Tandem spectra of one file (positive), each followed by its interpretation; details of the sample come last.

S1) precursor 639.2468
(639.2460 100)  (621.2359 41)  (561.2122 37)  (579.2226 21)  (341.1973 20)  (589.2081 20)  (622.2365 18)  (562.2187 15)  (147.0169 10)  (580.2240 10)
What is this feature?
Likely formula C35H34N4O8 ([M+H]+, ion C35H35N4O8+). tR 303 s.
Peaks: 341.1973 C19H25N4O2+ | 561.2122 C33H29N4O5+ (C2H6O3 lost) | 562.2187 C30H32N3O8+ (C5H3N lost) | 579.2226 C33H31N4O6+ (C2H4O2 lost) | 589.2081 C34H29N4O6+ (CH6O2 lost) | 621.2359 C35H33N4O7+ (H2O lost) | 639.2460 C35H35N4O8+ precursor

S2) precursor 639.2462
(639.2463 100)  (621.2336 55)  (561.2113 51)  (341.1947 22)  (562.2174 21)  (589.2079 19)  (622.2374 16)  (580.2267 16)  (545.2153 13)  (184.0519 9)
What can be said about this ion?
Likely formula C35H34N4O8 ([M+H]+, ion C35H35N4O8+). tR 305 s.
Peaks: 184.0519 C12H8O2+• | 561.2113 C30H31N3O8+• | 589.2079 C34H29N4O6+ (CH6O2 lost) | 621.2336 C35H33N4O7+ (H2O lost) | 639.2463 C35H35N4O8+ precursor

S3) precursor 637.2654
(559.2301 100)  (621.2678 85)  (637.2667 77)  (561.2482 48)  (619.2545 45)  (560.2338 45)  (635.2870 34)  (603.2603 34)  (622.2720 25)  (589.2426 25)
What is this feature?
Ion C27H36F3N10O3S+; neutral C27H35F3N10O3S, RDBE 14; structure open. tR 362 s.
Peaks: 561.2482 C25H32F3N10S+ (C2H4O3 lost) | 589.2426 C26H32F3N10OS+ (CH4O2 lost) | 619.2545 C27H34F3N10O2S+ (H2O lost) | 637.2667 C27H36F3N10O3S+ precursor

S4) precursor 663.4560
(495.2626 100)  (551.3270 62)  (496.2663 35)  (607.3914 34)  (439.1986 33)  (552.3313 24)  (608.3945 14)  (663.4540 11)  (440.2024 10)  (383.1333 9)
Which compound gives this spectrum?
Level 2: Tris(2,4-di-tert-butylphenyl)phosphate | C42H63O4P | [M+H]+ | CC(C)(C)c1ccc(OP(=O)(Oc2ccc(C(C)(C)C)cc2C(C)(C)C)Oc2ccc(C(C)(C)C)cc2C(C)(C)C)c(C(C)(C)C)c1. tR 498 s.
Peaks: 551.3270 C34H48O4P+ (C8H16 lost) | 607.3914 C38H56O4P+ (C4H8 lost) | 663.4540 C42H64O4P+ precursor

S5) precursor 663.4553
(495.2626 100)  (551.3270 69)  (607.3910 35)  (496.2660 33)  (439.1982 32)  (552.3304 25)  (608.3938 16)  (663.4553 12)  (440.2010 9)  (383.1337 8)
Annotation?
[M+H]+, C42H63O4P, CC(C)(C)c1ccc(OP(=O)(Oc2ccc(C(C)(C)C)cc2C(C)(C)C)Oc2ccc(C(C)(C)C)cc2C(C)(C)C)c(C(C)(C)C)c1, Tris(2,4-di-tert-butylphenyl)phosphate [level 2] Stereochemistry is not determined. tR 499 s.
Peaks: 551.3270 C34H48O4P+ (C8H16 lost) | 607.3910 C38H56O4P+ (C4H8 lost) | 663.4553 C42H64O4P+ precursor

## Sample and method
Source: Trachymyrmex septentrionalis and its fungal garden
Mass spectrometer: impact HD
Sample: material: fungus garden; extract: dichloromethane:methanol 2:1; latitude and longitude as deposited: 35.86 N, 78.76 W
Study: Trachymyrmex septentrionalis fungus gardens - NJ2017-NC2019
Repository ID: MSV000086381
